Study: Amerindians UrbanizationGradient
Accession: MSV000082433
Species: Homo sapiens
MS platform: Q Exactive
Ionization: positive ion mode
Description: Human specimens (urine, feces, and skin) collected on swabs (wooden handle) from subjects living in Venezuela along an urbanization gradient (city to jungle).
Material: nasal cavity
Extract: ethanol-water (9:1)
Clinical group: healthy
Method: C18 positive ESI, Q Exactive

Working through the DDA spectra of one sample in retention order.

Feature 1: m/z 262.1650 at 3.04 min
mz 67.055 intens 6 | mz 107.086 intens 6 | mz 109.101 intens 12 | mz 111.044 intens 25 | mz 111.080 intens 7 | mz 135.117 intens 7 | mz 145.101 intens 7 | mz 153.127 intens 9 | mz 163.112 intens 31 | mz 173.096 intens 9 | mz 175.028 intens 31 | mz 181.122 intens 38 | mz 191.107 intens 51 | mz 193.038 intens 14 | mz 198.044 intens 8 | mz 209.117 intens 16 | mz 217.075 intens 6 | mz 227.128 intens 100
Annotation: Tentative: 4-Oxododecanedioic acid (C12H20O5, [M+NH4]+), O=C(O)CCCCCCCC(=O)CCC(=O)O, or a close isomer. Compound class: Organic acids and derivatives > Keto acids and derivatives.

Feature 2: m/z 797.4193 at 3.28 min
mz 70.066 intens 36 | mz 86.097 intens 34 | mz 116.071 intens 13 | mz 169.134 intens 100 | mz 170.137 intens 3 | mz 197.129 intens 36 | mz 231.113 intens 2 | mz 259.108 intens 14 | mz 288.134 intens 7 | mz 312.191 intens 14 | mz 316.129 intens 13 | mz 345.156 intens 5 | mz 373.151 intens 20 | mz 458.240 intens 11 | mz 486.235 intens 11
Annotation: C39H57N8O10+; most likely C39H56N8O10 as [M+H]+. No structure assigned. Class: Polypeptides. (p = 0.94)

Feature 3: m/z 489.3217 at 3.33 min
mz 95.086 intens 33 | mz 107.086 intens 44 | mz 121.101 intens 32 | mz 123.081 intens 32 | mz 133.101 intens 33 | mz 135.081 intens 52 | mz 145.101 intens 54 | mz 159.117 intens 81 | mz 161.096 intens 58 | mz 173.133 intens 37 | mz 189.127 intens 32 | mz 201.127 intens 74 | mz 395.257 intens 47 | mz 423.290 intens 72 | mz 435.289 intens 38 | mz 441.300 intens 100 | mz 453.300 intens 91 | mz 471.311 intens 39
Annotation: The ion is C29H45O6+. (p = 1.00)

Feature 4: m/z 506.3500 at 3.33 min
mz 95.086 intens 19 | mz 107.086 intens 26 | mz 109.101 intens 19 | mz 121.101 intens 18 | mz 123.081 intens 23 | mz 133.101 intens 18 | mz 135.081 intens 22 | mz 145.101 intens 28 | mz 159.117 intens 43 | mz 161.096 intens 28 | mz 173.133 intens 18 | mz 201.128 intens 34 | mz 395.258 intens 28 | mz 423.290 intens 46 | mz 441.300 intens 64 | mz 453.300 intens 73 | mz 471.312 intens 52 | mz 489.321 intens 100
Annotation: C29H48NO6+; most likely C29H44O6 as [M+NH4]+. No structure assigned. (p = 0.99)

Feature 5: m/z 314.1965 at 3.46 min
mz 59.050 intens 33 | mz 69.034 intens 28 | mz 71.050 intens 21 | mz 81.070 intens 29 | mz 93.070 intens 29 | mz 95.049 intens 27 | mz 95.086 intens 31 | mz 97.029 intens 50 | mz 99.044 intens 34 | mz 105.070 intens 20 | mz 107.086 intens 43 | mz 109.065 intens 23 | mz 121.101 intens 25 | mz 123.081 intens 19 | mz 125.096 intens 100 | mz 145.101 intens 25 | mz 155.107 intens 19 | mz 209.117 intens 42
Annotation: The ion is C16H28NO5+. (p = 0.98)

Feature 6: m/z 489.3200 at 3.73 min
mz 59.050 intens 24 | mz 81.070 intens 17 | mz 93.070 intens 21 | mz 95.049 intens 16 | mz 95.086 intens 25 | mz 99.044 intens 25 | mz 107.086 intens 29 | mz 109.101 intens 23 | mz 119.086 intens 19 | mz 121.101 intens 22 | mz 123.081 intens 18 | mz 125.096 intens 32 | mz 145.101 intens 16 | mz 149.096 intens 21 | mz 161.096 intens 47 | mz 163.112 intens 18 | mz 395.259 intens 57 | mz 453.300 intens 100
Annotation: The ion is C29H45O6+. (p = 0.96)

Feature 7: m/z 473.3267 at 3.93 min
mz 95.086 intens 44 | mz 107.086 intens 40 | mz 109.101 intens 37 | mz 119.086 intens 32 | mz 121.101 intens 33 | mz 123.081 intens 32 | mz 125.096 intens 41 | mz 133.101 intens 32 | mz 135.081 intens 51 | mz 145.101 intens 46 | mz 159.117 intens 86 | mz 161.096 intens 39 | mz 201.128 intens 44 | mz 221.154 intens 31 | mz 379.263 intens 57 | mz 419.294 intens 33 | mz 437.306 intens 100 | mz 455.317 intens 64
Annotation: The ion is C29H45O5+. (p = 1.00)

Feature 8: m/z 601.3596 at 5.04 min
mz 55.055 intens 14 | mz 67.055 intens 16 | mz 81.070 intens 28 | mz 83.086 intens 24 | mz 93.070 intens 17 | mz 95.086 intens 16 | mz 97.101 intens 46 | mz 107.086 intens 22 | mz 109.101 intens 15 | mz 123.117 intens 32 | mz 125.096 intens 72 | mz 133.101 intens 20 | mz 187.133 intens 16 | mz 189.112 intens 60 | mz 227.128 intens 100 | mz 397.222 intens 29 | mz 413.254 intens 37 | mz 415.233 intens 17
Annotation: The ion is C31H53O11+. Another ion of the same compound would help confirm this. (p = 0.94)

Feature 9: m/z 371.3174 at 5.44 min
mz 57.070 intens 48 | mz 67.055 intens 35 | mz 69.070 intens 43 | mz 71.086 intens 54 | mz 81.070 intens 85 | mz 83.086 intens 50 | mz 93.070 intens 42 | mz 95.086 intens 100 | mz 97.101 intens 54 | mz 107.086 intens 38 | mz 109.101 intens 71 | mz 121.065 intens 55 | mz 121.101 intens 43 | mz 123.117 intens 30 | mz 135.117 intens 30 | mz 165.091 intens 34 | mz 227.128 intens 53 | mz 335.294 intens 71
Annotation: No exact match. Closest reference: FA 18:1 ([M+H]+ 283.2632), shifted by +88.0524 (+C4H8O2). Ion C22H43O4+, neutral C22H42O4. The formula is firmer than the structure.

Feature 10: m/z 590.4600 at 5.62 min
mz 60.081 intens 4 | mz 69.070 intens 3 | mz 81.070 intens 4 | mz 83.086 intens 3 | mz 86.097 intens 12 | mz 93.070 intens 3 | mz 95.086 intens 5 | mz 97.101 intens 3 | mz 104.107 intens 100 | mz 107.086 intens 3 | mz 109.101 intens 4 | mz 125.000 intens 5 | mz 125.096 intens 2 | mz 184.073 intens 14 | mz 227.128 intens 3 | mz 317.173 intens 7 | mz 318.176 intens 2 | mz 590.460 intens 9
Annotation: The ion is C30H65NNaO8+. Another ion of the same compound would help confirm this. (p = 0.93)

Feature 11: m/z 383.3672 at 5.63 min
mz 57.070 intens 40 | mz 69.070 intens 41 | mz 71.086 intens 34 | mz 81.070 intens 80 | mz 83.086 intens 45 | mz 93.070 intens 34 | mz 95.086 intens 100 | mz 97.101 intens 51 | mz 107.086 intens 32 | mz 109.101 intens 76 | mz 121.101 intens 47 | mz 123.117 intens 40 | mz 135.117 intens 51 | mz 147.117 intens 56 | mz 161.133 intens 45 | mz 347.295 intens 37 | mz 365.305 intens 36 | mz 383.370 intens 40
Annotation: The ion is C28H47+. Class: Steroids and steroid derivatives. (p = 1.00).
Possible structures (probability): Campesterol, CC(C)C(C)CCC(C)C1CCC2C3CC=C4CC(O)CCC4(C)C3CCC12C as [M+H-H2O]+, p=26%; 6alpha-hydroxycampestanol, CC(C)C(C)CCC(C)C1CCC2C3CC(O)C4CC(O)CCC4(C)C3CCC12C as [M+H-2H2O]+, p=4%; other, p=70%

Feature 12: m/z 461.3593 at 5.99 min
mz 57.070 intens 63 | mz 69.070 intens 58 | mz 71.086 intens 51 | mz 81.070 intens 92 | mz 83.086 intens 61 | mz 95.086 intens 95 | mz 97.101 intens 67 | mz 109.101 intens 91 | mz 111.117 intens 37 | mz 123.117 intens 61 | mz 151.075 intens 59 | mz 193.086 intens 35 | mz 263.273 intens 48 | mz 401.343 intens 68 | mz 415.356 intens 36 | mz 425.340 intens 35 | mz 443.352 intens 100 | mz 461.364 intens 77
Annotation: The ion is C29H49O4+. (p = 0.99)

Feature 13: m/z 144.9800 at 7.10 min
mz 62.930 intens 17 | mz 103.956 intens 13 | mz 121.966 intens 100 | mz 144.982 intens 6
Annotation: No annotation.

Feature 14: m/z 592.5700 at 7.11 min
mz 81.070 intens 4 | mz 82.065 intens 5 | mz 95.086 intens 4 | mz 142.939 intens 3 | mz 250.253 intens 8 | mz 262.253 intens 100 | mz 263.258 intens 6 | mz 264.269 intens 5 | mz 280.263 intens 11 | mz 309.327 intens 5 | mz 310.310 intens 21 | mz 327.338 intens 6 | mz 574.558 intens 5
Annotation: C38H74NO3+; most likely C38H73NO3 as [M+H]+. No structure assigned. Class: Fatty Acyls. (p = 0.95)

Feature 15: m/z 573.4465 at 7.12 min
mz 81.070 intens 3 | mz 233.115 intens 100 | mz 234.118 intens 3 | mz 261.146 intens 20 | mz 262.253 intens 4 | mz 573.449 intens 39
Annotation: No confident match or formula.

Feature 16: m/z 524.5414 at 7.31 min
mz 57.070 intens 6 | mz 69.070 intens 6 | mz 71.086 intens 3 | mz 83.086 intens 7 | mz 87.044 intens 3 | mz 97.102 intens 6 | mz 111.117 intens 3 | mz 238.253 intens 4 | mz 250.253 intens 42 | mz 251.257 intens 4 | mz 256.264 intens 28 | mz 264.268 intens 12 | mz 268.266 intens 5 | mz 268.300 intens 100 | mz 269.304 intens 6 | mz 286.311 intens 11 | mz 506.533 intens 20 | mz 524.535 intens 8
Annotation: C34H70NO2+; most likely C34H69NO2 as [M+H]+. No structure assigned. (p = 0.93).
Possible structures for C34H69NO2 [M+H]+ (probability): N-[(2S,3R)-3-hydroxyoctadecan-2-yl]hexadecanamide, CCCCCCCCCCCCCCCC(=O)NC(C)C(O)CCCCCCCCCCCCCCC, p=30%; other, p=70%

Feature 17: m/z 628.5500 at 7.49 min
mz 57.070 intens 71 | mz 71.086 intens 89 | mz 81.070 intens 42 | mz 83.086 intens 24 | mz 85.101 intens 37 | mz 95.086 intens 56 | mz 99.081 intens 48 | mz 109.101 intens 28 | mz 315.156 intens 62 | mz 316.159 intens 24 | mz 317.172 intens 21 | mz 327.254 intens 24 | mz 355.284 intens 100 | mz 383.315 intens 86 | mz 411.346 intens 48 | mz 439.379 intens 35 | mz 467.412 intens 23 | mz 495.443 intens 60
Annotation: Level 3: TG 34:0 | C37H70O6 | [M+NH4]+. Sum composition; the individual chains are not resolved.

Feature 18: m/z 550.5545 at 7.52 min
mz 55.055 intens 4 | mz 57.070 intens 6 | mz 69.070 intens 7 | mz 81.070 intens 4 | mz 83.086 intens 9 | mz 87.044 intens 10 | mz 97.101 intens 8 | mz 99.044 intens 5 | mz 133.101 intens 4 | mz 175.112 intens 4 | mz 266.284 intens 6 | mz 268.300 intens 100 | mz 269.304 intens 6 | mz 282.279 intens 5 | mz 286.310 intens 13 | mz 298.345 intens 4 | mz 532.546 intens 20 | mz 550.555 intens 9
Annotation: C36H72NO2+; most likely C36H71NO2 as [M+H]+. No structure assigned. (p = 0.74).
Possible structures for C36H71NO2 [M+H]+ (probability): CCCCCCCCC=CCCCCCCCC(=O)NCCC(O)CCCCCCCCCCCCCCC (in silico), p=7%; CCCCCCCCC=CCCCCCCCC(=O)NC(C)C(O)CCCCCCCCCCCCCCC (in silico), p=4%; other, p=89%
